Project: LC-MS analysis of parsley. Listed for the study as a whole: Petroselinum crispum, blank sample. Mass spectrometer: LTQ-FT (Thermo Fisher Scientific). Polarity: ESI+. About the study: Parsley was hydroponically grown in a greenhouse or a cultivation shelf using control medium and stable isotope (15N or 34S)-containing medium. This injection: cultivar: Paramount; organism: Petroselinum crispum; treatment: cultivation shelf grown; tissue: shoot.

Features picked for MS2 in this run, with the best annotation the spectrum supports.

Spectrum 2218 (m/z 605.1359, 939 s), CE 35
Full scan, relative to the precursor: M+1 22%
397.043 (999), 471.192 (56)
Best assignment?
Formula only (level 4): C17H30N6O14P2, [M+H]+.

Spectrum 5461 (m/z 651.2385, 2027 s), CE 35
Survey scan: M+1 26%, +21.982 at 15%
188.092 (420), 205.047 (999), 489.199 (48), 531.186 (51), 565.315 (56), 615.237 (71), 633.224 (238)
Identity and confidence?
Level 4: C31H36F2N2O11 | [M+H]+.
Annotated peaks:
188.092 C8H14NO4+
489.199 C29H27F2N2O3+ (C2H10O8 lost)
531.186 C27H31O11+ (C4H6F2N2 lost)
633.224 C31H35F2N2O10+ (H2O lost)

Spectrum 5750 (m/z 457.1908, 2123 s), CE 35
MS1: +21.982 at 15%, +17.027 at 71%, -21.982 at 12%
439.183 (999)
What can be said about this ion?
C18H33O13+ fits the precursor and fragments; [M+H]+ of C18H32O13. Structure not assigned.
Annotated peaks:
439.183 C18H31O12+ (H2O lost)

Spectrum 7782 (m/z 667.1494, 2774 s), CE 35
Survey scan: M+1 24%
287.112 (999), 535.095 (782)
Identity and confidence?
Best formula C29H30O18 as [M+H]+; not identified further.
Annotated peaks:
287.112 C13H19O7+
535.095 C20H23O17+ (C9H8O lost)

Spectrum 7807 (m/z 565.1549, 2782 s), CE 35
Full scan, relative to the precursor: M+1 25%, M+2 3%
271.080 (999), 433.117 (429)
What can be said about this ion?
The ion is C26H29O14+.
Possible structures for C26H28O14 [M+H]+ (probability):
Ficuflavoside, O=c1cc(-c2ccc(O)cc2)oc2c(C3OC(CO)C(O)C(O)C3OC3OCC(O)(CO)C3O)c(O)cc(O)c12 0.06
Genistein 7-O-glucoside-4'-O-apioside, O=c1c(-c2ccc(OC3OCC(O)(CO)C3O)cc2)coc2cc(OC3OC(CO)C(O)C(O)C3O)cc(O)c12 0.05
none of these 0.89
Annotated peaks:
271.080 C12H15O7+

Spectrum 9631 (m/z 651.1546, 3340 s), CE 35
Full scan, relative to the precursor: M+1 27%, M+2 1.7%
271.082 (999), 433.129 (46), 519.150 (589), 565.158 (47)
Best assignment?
C29H31O17+ fits the precursor and fragments; [M+H]+ of C29H30O17. Structure not assigned.
Annotated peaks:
271.082 C12H15O7+
433.129 C25H21O7+
519.150 C25H27O12+ (C4H4O5 lost)

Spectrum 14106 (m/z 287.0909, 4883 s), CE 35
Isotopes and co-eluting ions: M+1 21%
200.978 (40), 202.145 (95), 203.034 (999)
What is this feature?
The ion is C16H15O5+. Class: Coumarins and derivatives.
Possible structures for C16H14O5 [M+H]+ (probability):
Oxypeucedanin, CC1(C)OC1COc1c2ccoc2cc2oc(=O)ccc12 0.35
Pabulenol, C=C(C)C(O)COc1c2ccoc2cc2oc(=O)ccc12 0.05
none of these 0.60
Annotated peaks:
203.034 C11H7O4+ (C5H8O lost)

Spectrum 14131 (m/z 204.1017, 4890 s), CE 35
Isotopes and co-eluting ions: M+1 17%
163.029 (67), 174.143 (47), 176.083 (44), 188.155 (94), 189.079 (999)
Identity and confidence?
The ion is C12H14NO2+.
Possible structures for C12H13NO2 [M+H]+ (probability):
7-(Dimethylamino)-4-methylcoumarin, Cc1cc(=O)oc2cc(N(C)C)ccc12 0.17
none of these 0.83
Annotated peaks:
189.079 C11H11NO2+•

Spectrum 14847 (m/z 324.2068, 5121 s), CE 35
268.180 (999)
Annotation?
The ion is C20H26N3O+.
Annotated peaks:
268.180 C17H22N3+ (C3H4O lost)
